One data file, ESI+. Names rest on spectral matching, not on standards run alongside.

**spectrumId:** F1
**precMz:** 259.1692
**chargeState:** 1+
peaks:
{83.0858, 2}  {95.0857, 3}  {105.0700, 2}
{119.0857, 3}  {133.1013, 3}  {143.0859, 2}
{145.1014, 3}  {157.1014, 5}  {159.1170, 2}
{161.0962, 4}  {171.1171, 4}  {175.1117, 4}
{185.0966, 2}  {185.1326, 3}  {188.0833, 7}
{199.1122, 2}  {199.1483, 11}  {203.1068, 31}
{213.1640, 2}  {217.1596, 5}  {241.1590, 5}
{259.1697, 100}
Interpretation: Assigned ions: 241.1590 C17H21O+, 217.1596 C15H21O+, 203.1068 C13H15O2+, 199.1483 C15H19+. Ion formula C17H23O2+; adduct and structure open. Estimated probability 1.00. Observed at 10.4 min.

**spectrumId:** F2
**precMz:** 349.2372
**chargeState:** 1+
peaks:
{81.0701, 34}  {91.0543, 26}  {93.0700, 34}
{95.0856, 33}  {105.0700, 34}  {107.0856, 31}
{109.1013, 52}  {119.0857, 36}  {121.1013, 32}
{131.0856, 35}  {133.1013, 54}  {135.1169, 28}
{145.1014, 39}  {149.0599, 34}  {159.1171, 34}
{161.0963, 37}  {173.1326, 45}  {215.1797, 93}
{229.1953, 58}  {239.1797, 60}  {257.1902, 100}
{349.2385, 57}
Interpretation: Ion formula C21H33O4+; adduct and structure open. Estimated probability 1.00. Observed at 10.4 min.

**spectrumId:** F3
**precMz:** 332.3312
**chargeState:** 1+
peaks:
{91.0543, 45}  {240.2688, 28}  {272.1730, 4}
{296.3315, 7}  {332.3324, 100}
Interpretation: Fragment formulas: 240.2688 C16H34N+, 91.0543 C7H7+. Ion formula C23H42N+; adduct and structure open. Likely class: Benzene and substituted derivatives. Estimated probability 1.00. Observed at 10.4 min.

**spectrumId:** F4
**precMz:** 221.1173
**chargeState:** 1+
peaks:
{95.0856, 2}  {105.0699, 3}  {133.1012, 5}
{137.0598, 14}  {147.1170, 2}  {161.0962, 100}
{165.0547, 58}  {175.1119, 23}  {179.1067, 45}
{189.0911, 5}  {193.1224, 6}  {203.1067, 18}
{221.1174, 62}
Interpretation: Ion formula C13H17O3+; adduct and structure open. Estimated probability 1.00. Observed at 10.4 min.

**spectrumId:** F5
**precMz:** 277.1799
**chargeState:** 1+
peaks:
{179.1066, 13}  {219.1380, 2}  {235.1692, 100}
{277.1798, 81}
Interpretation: Ion formula C17H25O3+; adduct and structure open. Estimated probability 0.99. Observed at 10.4 min.

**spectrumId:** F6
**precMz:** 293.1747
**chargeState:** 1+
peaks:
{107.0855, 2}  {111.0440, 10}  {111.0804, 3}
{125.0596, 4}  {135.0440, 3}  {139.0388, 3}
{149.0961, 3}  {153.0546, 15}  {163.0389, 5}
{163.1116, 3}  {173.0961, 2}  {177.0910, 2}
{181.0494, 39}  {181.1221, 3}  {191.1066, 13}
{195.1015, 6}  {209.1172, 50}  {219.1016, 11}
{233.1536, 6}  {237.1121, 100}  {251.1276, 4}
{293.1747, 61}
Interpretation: Main product ions: 237.1121 C13H17O4+, 209.1172 C12H17O3+. Ion formula C17H25O4+; adduct and structure open. Estimated probability 0.99. Observed at 10.4 min.

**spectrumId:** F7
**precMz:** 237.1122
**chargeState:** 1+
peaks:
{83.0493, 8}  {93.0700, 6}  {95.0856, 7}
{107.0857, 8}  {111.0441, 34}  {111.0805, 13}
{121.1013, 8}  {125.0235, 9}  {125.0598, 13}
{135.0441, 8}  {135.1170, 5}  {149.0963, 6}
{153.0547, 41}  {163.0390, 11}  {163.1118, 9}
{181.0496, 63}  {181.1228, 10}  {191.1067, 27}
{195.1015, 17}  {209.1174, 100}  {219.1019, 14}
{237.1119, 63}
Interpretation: Ion formula C13H17O4+; adduct and structure open. Estimated probability 0.99. Observed at 10.5 min.

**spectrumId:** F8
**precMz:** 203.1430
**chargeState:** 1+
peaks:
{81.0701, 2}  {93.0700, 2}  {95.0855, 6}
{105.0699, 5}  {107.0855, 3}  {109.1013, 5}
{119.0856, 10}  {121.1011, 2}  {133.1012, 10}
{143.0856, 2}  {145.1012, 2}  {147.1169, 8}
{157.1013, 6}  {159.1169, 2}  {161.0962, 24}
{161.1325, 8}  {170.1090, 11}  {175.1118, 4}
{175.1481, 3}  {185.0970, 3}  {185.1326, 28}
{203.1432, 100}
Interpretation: Fragment formulas: 185.1326 C14H17+, 161.1325 C12H17+, 161.0962 C11H13O+, 147.1169 C11H15+, 133.1012 C10H13+, 119.0856 C9H11+. Ion formula C14H19O+; adduct and structure open. Estimated probability 1.00. Observed at 10.5 min.

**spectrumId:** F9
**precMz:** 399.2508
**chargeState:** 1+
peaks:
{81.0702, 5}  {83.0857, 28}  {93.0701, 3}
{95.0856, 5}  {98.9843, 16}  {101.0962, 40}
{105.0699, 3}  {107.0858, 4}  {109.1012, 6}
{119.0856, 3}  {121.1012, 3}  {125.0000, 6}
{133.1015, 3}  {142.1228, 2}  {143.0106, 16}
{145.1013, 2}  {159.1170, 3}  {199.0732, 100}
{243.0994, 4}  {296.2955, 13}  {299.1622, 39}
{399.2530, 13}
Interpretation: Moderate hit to Tri(butoxyethyl)phosphate, CCCCOCCOP(=O)(OCCOCCCC)OCCOCCCC; C18H39O7P as [M+H]+. The formula is firmer than the structure. Class: Organic acids and derivatives / Organic phosphoric acids and derivatives. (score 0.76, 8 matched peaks). Observed at 10.5 min.

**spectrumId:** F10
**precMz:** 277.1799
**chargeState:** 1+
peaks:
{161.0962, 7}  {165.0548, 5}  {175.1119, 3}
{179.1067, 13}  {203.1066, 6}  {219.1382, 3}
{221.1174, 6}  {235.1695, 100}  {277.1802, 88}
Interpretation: Fragment formulas: 235.1695 C15H23O2+, 221.1174 C13H17O3+, 179.1067 C11H15O2+, 161.0962 C11H13O+. Ion formula C17H25O3+; adduct and structure open. Estimated probability 1.00. Observed at 10.5 min.

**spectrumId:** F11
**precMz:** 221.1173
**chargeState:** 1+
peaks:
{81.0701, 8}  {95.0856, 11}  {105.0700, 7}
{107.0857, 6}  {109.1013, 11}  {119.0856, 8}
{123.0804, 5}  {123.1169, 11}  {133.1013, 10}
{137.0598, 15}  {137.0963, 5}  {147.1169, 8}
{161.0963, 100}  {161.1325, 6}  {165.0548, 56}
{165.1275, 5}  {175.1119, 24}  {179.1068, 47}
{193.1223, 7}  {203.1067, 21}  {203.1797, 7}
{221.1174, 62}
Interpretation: Fragment formulas: 179.1068 C11H15O2+, 165.0548 C9H9O3+, 161.0963 C11H13O+. Ion formula C13H17O3+; adduct and structure open. Estimated probability 1.00. Observed at 10.5 min.

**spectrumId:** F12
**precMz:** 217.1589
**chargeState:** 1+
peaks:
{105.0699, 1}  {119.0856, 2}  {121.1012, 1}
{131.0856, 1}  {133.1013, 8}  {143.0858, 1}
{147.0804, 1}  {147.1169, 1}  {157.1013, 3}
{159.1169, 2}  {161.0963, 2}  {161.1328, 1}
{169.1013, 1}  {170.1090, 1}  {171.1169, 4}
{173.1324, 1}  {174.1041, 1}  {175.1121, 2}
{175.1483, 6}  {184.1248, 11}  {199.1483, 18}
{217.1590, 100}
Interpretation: Ion formula C15H21O+; adduct and structure open. Estimated probability 1.00. Observed at 10.5 min.

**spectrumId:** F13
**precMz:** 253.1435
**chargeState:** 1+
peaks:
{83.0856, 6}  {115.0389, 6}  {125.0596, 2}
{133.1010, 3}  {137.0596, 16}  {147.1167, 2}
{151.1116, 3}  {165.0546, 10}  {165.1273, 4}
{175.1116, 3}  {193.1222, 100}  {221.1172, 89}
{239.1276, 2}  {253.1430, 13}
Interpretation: Ion formula C14H21O4+; adduct and structure open. Estimated probability 1.00. Observed at 10.6 min.

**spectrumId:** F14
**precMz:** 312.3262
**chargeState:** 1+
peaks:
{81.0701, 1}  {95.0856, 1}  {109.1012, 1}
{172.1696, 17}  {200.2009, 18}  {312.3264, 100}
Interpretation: Ion formula C20H42NO+; adduct and structure open. Estimated probability 1.00. Observed at 10.6 min.

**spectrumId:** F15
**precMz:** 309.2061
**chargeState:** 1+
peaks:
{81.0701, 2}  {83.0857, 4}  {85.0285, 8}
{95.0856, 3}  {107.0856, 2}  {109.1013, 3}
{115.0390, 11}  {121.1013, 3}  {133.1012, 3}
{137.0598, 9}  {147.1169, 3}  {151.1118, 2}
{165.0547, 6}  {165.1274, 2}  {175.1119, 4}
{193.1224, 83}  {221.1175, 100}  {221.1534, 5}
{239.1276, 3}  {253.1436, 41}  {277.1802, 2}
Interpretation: Main product ions: 253.1436 C14H21O4+, 221.1175 C13H17O3+, 193.1224 C12H17O2+, 115.0390 C5H7O3+. Ion formula C18H29O4+; adduct and structure open. Estimated probability 0.99. Observed at 10.6 min.

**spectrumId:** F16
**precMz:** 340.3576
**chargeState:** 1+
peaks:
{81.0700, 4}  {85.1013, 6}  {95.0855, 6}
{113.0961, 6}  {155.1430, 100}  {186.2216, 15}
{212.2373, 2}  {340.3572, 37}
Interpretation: Ion formula C22H46NO+; adduct and structure open. Estimated probability 1.00. Observed at 10.6 min.

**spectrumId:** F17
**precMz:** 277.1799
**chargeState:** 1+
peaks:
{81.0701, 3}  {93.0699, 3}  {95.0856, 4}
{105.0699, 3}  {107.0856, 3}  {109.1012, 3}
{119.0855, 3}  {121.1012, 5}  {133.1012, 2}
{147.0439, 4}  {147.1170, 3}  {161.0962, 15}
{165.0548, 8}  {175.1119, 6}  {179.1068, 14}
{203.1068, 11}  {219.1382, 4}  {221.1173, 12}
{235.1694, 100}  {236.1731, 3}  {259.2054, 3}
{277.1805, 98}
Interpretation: Fragments: 235.1694 C15H23O2+, 221.1173 C13H17O3+, 203.1068 C13H15O2+, 179.1068 C11H15O2+, 165.0548 C9H9O3+, 161.0962 C11H13O+. Ion formula C17H25O3+; adduct and structure open. Estimated probability 1.00. Observed at 10.6 min.

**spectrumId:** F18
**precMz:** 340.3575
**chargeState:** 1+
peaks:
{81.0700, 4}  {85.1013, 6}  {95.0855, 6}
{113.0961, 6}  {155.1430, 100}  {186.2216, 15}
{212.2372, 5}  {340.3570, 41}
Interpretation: Ion formula C22H46NO+; adduct and structure open. Estimated probability 1.00. Observed at 10.7 min.

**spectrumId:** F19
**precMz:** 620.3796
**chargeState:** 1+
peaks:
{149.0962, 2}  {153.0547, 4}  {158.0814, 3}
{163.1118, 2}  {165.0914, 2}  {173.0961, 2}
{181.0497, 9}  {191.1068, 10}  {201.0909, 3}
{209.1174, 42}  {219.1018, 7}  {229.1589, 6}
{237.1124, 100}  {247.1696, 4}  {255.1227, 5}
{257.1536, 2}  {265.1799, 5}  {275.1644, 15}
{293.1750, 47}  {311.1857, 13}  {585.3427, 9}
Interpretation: Tentative composition C34H54NO9+. Estimated probability 0.55. Observed at 10.8 min.

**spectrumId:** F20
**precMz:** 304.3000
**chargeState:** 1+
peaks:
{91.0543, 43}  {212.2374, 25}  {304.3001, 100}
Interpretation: Ion formula C21H38N+; adduct and structure open. Likely class: Benzene and substituted derivatives. Estimated probability 1.00. Observed at 10.8 min.

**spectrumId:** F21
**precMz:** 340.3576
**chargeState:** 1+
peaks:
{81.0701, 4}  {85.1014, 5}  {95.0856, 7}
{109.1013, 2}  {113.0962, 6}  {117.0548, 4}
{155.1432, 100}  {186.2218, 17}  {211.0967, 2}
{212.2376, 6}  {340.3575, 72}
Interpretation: Ion formula C22H46NO+; adduct and structure open. Estimated probability 1.00. Observed at 10.8 min.

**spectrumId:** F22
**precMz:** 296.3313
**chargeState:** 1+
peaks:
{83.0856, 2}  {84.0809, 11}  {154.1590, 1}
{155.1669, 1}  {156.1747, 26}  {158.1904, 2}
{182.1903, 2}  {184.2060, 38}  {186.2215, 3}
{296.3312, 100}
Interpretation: Ion formula C20H42N+; adduct and structure open. Estimated probability 1.00. Observed at 10.9 min.

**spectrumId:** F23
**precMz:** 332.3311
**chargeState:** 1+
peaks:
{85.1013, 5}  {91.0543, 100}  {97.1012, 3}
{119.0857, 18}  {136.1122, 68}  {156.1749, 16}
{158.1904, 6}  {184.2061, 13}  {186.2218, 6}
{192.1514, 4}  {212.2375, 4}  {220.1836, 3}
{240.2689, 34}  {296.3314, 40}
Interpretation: Peaks explained: 240.2689 C16H34N+, 184.2061 C12H26N+, 156.1749 C10H22N+, 136.1122 C9H14N+, 119.0857 C9H11+, 91.0543 C7H7+. Ion formula C23H42N+; adduct and structure open. Likely class: Benzene and substituted derivatives. Estimated probability 1.00. Observed at 11.0 min.

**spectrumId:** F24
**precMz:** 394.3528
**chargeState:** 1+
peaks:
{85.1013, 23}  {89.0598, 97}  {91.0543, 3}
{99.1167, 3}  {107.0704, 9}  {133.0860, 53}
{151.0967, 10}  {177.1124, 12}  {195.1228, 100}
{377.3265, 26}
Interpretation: Likely formula C21H44O5 ([M+NH4]+, ion C21H48NO5+). Likely class: Organooxygen compounds. Estimated probability 0.96. Observed at 11.0 min.
Ranked candidates for C21H44O5 [M+NH4]+: 2-[2-[2-(2-tridecoxyethoxy)ethoxy]ethoxy]ethanol, CCCCCCCCCCCCCOCCOCCOCCOCCO: 0.13 | 2-[2-[2-(2-tridecan-7-yloxyethoxy)ethoxy]ethoxy]ethanol, CCCCCCC(CCCCCC)OCCOCCOCCOCCO: 0.06 | CCCCCCCCCCCC(C)OCCOCCOCCOCCO (in silico): 0.04 | something else: 0.77

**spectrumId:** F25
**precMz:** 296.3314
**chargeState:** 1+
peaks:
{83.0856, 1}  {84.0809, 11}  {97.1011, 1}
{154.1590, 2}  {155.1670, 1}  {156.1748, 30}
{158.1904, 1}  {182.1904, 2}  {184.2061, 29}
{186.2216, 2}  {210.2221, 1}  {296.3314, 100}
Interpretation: Assigned ions: 184.2061 C12H26N+, 156.1748 C10H22N+. Ion formula C20H42N+; adduct and structure open. Estimated probability 1.00. Observed at 11.0 min.

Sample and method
Source given for the study: environmental samples
Mass spectrometer: Q Exactive
Study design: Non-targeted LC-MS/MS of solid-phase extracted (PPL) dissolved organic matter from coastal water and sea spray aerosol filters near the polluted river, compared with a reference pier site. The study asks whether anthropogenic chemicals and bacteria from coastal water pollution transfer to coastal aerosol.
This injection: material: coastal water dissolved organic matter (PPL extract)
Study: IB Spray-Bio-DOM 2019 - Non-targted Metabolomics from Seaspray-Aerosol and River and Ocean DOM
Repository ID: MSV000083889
